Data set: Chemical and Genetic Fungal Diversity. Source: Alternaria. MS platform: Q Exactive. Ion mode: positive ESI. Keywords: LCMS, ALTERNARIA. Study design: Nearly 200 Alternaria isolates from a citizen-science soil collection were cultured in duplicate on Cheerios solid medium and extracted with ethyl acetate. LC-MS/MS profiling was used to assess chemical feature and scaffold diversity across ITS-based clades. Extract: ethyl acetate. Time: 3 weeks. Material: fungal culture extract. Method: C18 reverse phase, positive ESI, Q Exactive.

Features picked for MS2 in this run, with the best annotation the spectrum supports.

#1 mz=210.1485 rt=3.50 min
- 69.070 [0.74] C5H9+
- 71.049 [0.91] C4H7O+
- 93.070 [0.39] C7H9+
- 109.101 [0.64] C8H13+
- 121.065 [0.34] C8H9O+ (loss of C4H11NO)
- 123.044 [1.00] C7H7O2+ (loss of C5H13N)
- 149.096 [0.43] C10H13O+ (loss of C2H7NO)
- 168.138 [0.88] C10H18NO+ (loss of C2H2O)
- 191.106 [0.43]
- 210.148 [0.76] C12H20NO2+ precursor
Call: Ion formula C12H20NO2+; adduct and structure open.

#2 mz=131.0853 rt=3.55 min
- 86.096 [0.02]
- 91.054 [0.18] C7H7+ (loss of C3H4)
- 92.057 [0.01]
- 103.054 [0.05] C8H7+ (loss of C2H4)
- 116.062 [0.03] C9H8+•
- 129.070 [0.04]
- 131.085 [1.00] C10H11+ precursor
Call: Level 4: C10H11+.

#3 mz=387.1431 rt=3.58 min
- 55.054 [0.06] C4H7+
- 83.049 [0.21] C5H7O+
- 173.059 [0.05] C11H9O2+
- 174.067 [0.17] C11H10O2+•
- 205.084 [0.07]
- 249.075 [0.08] C13H13O5+
- 299.127 [0.07] C18H19O4+ (loss of C3H4O3)
- 315.158 [0.18] C19H23O4+ (loss of C2O3)
- 343.116 [0.05] C19H19O6+ (loss of C2H4O)
- 387.143 [1.00] C21H23O7+ precursor
Call: Likely formula C21H22O7 ([M+H]+, ion C21H23O7+).

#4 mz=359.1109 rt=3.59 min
- 86.096 [0.07]
- 174.067 [0.37] C11H10O2+•
- 205.085 [0.05] C12H13O3+
- 243.101 [0.13] C15H15O3+
- 271.095 [0.11] C16H15O4+ (loss of C3H4O3)
- 275.091 [0.12] C15H15O5+ (loss of C4H4O2)
- 287.091 [0.06] C16H15O5+ (loss of C3H4O2)
- 287.127 [0.14] C17H19O4+ (loss of C2O3)
- 315.086 [0.11] C17H15O6+ (loss of C2H4O)
- 359.111 [1.00] C19H19O7+ precursor
Call: Formula only (level 4): ion C19H19O7+; adduct uncertain.

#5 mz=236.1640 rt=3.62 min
- 71.085 [0.94] C5H11+
- 93.070 [0.20] C7H9+
- 97.065 [0.32] C6H9O+
- 99.080 [1.00] C6H11O+
- 125.059 [0.17] C7H9O2+
- 135.117 [0.21] C10H15+
- 149.132 [0.18] C11H17+ (loss of C3H5NO2)
- 167.143 [0.68] C11H19O+ (loss of C3H3NO)
- 177.127 [0.24] C12H17O+ (loss of C2H5NO)
- 195.138 [0.64] C12H19O2+ (loss of C2H3N)
Call: Ion formula C14H22NO2+; adduct and structure open. Another ion of the same compound would help confirm this.

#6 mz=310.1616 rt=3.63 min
- 112.037 [0.29] C3H7NNaO2+
- 153.052 [0.31] C6H10NaO3+
- 195.135 [0.24] C10H20NaO2+
- 221.114 [0.08] C11H18NaO3+ (loss of C3H7NO2)
- 224.089 [0.82] C9H15NNaO4+ (loss of C5H10O)
- 239.125 [0.19] C11H20NaO4+ (loss of C3H5NO)
- 259.085 [0.06]
- 269.070 [0.05]
- 287.080 [0.08]
- 310.162 [1.00] C14H25NNaO5+ precursor
Call: Likely formula C14H25NO5 ([M+Na]+, ion C14H25NNaO5+).

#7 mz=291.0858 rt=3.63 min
- 161.059 [0.09] C10H9O2+
- 189.054 [0.91] C11H9O3+
- 190.058 [0.05]
- 203.070 [0.08] C12H11O3+ (loss of C3H4O3)
- 217.085 [0.06] C13H13O3+ (loss of C2H2O3)
- 231.065 [0.19] C13H11O4+ (loss of C2H4O2)
- 245.080 [0.12] C14H13O4+ (loss of CH2O2)
- 273.075 [0.99] C15H13O5+ (loss of H2O)
- 274.079 [0.08]
- 291.086 [1.00] C15H15O6+ precursor
Call: Likely formula C15H14O6 ([M+H]+, ion C15H15O6+).

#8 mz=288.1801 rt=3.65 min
- 57.034 [0.09] C3H5O+
- 90.055 [1.00] C3H8NO2+
- 97.101 [0.25] C7H13+
- 125.096 [0.46] C8H13O+
- 135.117 [0.09] C10H15+
- 153.127 [0.14] C10H17O+
- 181.122 [0.13] C11H17O2+
- 184.097 [0.21] C9H14NO3+
- 202.107 [0.27] C9H16NO4+ (loss of C5H10O)
- 270.169 [0.23] C14H24NO4+ (loss of H2O)
Call: Likely formula C14H25NO5 ([M+H]+, ion C14H26NO5+).

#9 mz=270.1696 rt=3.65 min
- 55.054 [0.09] C4H7+
- 81.070 [0.10] C6H9+
- 90.055 [0.83] C3H8NO2+
- 97.101 [0.49] C7H13+
- 125.096 [1.00] C8H13O+
- 135.117 [0.14] C10H15+
- 153.127 [0.30] C10H17O+
- 181.122 [0.25] C11H17O2+ (loss of C3H7NO2)
- 252.159 [0.12] C14H22NO3+ (loss of H2O)
- 270.170 [0.27] C14H24NO4+ precursor
Call: Ion formula C14H24NO4+; adduct and structure open. Class: Carboxylic acids and derivatives.

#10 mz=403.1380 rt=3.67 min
- 174.067 [0.23] C11H10O2+•
- 187.075 [0.09] C12H11O2+
- 231.101 [0.08] C14H15O3+
- 259.096 [0.09] C15H15O4+
- 287.127 [0.08] C17H19O4+
- 315.122 [0.07] C18H19O5+ (loss of C3H4O3)
- 331.153 [0.32] C19H23O5+ (loss of C2O3)
- 359.111 [0.08] C19H19O7+ (loss of C2H4O)
- 385.127 [0.08] C21H21O7+ (loss of H2O)
- 403.138 [1.00] C21H23O8+ precursor
Call: Likely formula C21H22O8 ([M+H]+, ion C21H23O8+).

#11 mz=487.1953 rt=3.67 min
- 95.049 [0.07] C6H7O+
- 145.064 [0.08] C10H9O+
- 174.067 [0.26] C11H10O2+•
- 175.075 [0.08] C11H11O2+
- 219.101 [0.28] C13H15O3+
- 259.095 [0.07] C15H15O4+
- 275.091 [0.09] C15H15O5+
- 415.211 [0.07] C24H31O6+ (loss of C2O3)
- 469.186 [0.07] C26H29O8+ (loss of H2O)
- 487.195 [1.00] C26H31O9+ precursor
Call: Best ion formula, uncertain: C26H31O9+.

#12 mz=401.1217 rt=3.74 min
- 97.028 [0.07] C5H5O2+
- 145.064 [0.05] C10H9O+
- 174.067 [0.34] C11H10O2+•
- 275.091 [0.17] C15H15O5+
- 285.112 [0.11] C17H17O4+
- 299.088 [0.07]
- 329.138 [0.19] C19H21O5+ (loss of C2O3)
- 357.095 [0.09] C19H17O7+ (loss of C2H4O)
- 366.096 [0.06]
- 401.121 [1.00] C21H21O8+ precursor
Call: Likely formula C21H20O8 ([M+H]+, ion C21H21O8+).

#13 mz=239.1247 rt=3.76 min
- 142.050 [0.07]
- 163.072 [1.00] C8H12NaO2+ (loss of C3H8O2)
- 177.088 [0.11] C9H14NaO2+ (loss of C2H6O2)
- 198.112 [0.32]
- 207.065 [0.23]
- 209.114 [0.06] C10H18NaO3+ (loss of CH2O)
Call: Ion formula C11H20NaO4+; adduct and structure open. Another ion of the same compound would help confirm this.

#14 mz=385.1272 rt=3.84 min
- 81.033 [0.07] C5H5O+
- 125.096 [0.06] C8H13O+
- 174.067 [0.34] C11H10O2+•
- 181.122 [0.31]
- 252.159 [0.12]
- 269.117 [0.09] C17H17O3+
- 313.142 [0.17] C19H21O4+ (loss of C2O3)
- 341.100 [0.08] C19H17O6+ (loss of C2H4O)
- 341.206 [0.09]
- 385.127 [1.00] C21H21O7+ precursor
Call: Best ion formula, uncertain: C21H21O7+.

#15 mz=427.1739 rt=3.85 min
- 159.080 [0.14] C11H11O+
- 187.075 [0.14] C12H11O2+
- 191.070 [0.36] C11H11O3+
- 205.085 [0.12] C12H13O3+
- 215.070 [0.17] C13H11O3+
- 233.080 [0.17] C13H13O4+
- 259.096 [0.12] C15H15O4+
- 277.106 [0.62] C15H17O5+
- 383.148 [0.14] C22H23O6+ (loss of C2H4O)
- 427.174 [1.00] C24H27O7+ precursor
Call: Ion formula C24H27O7+; adduct and structure open.

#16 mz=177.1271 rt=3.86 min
- 69.045 [0.19]
- 69.070 [0.23] C5H9+
- 93.070 [0.23] C7H9+ (loss of C5H8O)
- 107.049 [0.30] C7H7O+ (loss of C5H10)
- 117.070 [0.24] C9H9+ (loss of C3H8O)
- 121.064 [1.00] C8H9O+ (loss of C4H8)
- 135.080 [0.21] C9H11O+ (loss of C3H6)
- 135.116 [0.22] C10H15+ (loss of C2H2O)
- 159.116 [0.26] C12H15+ (loss of H2O)
- 177.127 [1.00] C12H17O+ precursor
Call: Ion formula C12H17O+; adduct and structure open.

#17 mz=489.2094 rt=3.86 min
- 57.070 [0.13] C4H9+
- 137.096 [0.12] C9H13O+
- 174.067 [0.33] C11H10O2+•
- 205.085 [0.11] C12H13O3+
- 219.101 [0.27] C13H15O3+
- 259.096 [0.13] C15H15O4+
- 385.127 [0.19] C21H21O7+
- 387.143 [0.24] C21H23O7+
- 471.202 [0.23]
- 489.211 [1.00] C26H33O9+ precursor
Call: Ion formula C26H33O9+; adduct and structure open.

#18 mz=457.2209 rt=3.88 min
- 163.111 [0.10] C11H15O+
- 174.067 [0.14] C11H10O2+•
- 203.106 [0.09] C13H15O2+
- 219.101 [0.30] C13H15O3+
- 245.117 [0.10] C15H17O3+
- 247.096 [0.19] C14H15O4+
- 277.106 [0.18] C15H17O5+
- 367.226 [0.09] C24H31O3+ (loss of C2H2O4)
- 439.209 [0.11] C26H31O6+ (loss of H2O)
- 457.221 [1.00] C26H33O7+ precursor
Call: Ion formula C26H33O7+; adduct and structure open.

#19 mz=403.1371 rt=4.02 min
- 141.054 [0.48] C7H9O3+
- 149.059 [0.13] C9H9O2+
- 175.039 [0.52] C10H7O3+
- 177.054 [0.51] C10H9O3+
- 183.101 [0.92] C10H15O3+
- 193.049 [0.10] C10H9O4+
- 203.034 [0.35] C11H7O4+
- 221.044 [1.00] C11H9O5+
- 358.128 [0.10]
- 403.138 [0.42] C21H23O8+ precursor
Call: Likely formula C21H22O8 ([M+H]+, ion C21H23O8+).

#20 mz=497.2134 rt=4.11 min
- 241.083 [0.06] C13H14NaO3+
- 269.079 [0.01] C14H14NaO4+
- 276.121 [0.01]
- 299.088 [0.05] C15H16NaO5+
- 327.083 [0.02] C16H16NaO6+
- 362.124 [0.01]
- 478.189 [0.01]
- 479.204 [0.01] C26H32NaO7+ (loss of H2O)
- 497.213 [1.00] C26H34NaO8+ precursor
Call: Likely formula C26H34O8 ([M+Na]+, ion C26H34NaO8+).

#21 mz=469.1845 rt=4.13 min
- 93.070 [0.45] C7H9+
- 105.070 [0.44] C8H9+
- 107.085 [0.53] C8H11+
- 109.065 [0.55] C7H9O+
- 123.080 [0.29] C8H11O+
- 133.065 [0.44] C9H9O+
- 135.080 [0.73] C9H11O+
- 177.091 [0.37] C11H13O2+
- 275.091 [0.92] C15H15O5+
- 469.183 [1.00] C26H29O8+ precursor
Call: Ion formula C26H29O8+; adduct and structure open.

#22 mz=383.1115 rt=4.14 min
- 81.033 [0.12] C5H5O+
- 202.062 [0.14] C12H10O3+•
- 231.065 [0.16] C13H11O4+
- 249.075 [0.12] C13H13O5+
- 274.083 [1.00] C15H14O5+•
- 275.090 [0.32]
- 311.091 [0.15] C18H15O5+ (loss of C3H4O2)
- 313.106 [0.48] C18H17O5+ (loss of C3H2O2)
- 341.101 [0.34] C19H17O6+ (loss of C2H2O)
- 383.111 [0.57] C21H19O7+ precursor
Call: Ion formula C21H19O7+; adduct and structure open.

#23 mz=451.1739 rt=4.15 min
- 81.033 [0.60] C5H5O+
- 97.028 [0.20] C5H5O2+
- 107.049 [0.50] C7H7O+
- 107.085 [1.00] C8H11+
- 131.085 [0.79] C10H11+
- 135.080 [0.55] C9H11O+
- 149.096 [0.96] C10H13O+
- 177.091 [0.87] C11H13O2+
- 275.091 [0.96] C15H15O5+
- 451.172 [0.35] C26H27O7+ precursor
Call: Best ion formula, uncertain: C26H27O7+.

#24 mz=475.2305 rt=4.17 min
- 174.067 [0.14] C11H10O2+•
- 205.085 [0.15] C12H13O3+
- 219.101 [0.27] C13H15O3+
- 233.080 [0.19] C13H13O4+
- 247.096 [0.15] C14H15O4+
- 277.106 [0.35] C15H17O5+
- 413.194 [0.12] C24H29O6+ (loss of C2H6O2)
- 431.205 [0.11] C24H31O7+ (loss of C2H4O)
- 457.220 [0.37] C26H33O7+ (loss of H2O)
- 475.234 [1.00] C26H35O8+ precursor
Call: Ion formula C26H35O8+; adduct and structure open.

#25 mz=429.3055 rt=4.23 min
- 86.096 [1.00] C5H12N+
- 199.180 [0.47] C11H23N2O+
- 203.139 [0.41] C9H19N2O3+
- 214.107 [0.08] C10H16NO4+
- 227.175 [0.43] C12H23N2O2+
- 228.178 [0.04]
- 340.260 [0.05] C18H34N3O3+ (loss of C3H7NO2)
- 367.169 [0.08]
- 412.285 [0.06]
- 429.307 [0.07] C21H41N4O5+ precursor
Call: Likely formula C21H40N4O5 ([M+H]+, ion C21H41N4O5+). Class: Polypeptides.

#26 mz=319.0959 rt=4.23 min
- 272.080 [0.25]
- 273.090 [0.16] C19H13O2+ (loss of CH2O2)
- 278.174 [0.06]
- 290.091 [0.07]
- 291.101 [1.00] C19H15O3+ (loss of CO)
- 292.104 [0.12]
- 295.096 [0.04]
- 301.085 [0.05] C20H13O3+ (loss of H2O)
- 319.096 [0.13] C20H15O4+ precursor
Call: Ion formula C20H15O4+; adduct and structure open.

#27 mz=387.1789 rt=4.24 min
- 111.080 [0.27] C7H11O+
- 173.059 [0.20] C11H9O2+
- 174.067 [0.38] C11H10O2+•
- 187.075 [0.12] C12H11O2+
- 252.159 [0.21]
- 255.138 [0.11] C17H19O2+
- 277.104 [0.11]
- 299.163 [0.43] C19H23O3+ (loss of C3H4O3)
- 315.194 [0.64] C20H27O3+ (loss of C2O3)
- 387.180 [1.00] C22H27O6+ precursor
Call: Ion formula C22H27O6+; adduct and structure open.

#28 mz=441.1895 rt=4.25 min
- 109.065 [0.12] C7H9O+
- 159.080 [0.16] C11H11O+
- 187.075 [0.22] C12H11O2+
- 205.085 [0.49] C12H13O3+
- 215.070 [0.14] C13H11O3+
- 233.080 [0.17] C13H13O4+
- 277.106 [0.59] C15H17O5+
- 397.163 [0.14] C23H25O6+ (loss of C2H4O)
- 423.179 [0.12] C25H27O6+ (loss of H2O)
- 441.189 [1.00] C25H29O7+ precursor
Call: Ion formula C25H29O7+; adduct and structure open.

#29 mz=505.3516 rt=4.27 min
- 71.049 [0.33] C4H7O+
- 95.085 [0.34] C7H11+
- 107.085 [0.49] C8H11+
- 109.101 [0.47] C8H13+
- 125.096 [0.75] C8H13O+
- 127.112 [0.54] C8H15O+
- 143.106 [1.00] C8H15O2+
- 219.101 [0.32] C13H15O3+
- 277.106 [0.44] C15H17O5+
- 283.169 [0.44]
Call: Likely formula C30H48O6 ([M+H]+, ion C30H49O6+).

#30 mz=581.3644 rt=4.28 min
- 337.159 [0.02]
- 545.344 [0.12]
- 546.346 [0.02]
- 563.353 [0.39] C30H52NaO8+ (loss of H2O)
- 564.357 [0.07]
- 581.364 [1.00] C30H54NaO9+ precursor
Call: Likely formula C30H54O9 ([M+Na]+, ion C30H54NaO9+).
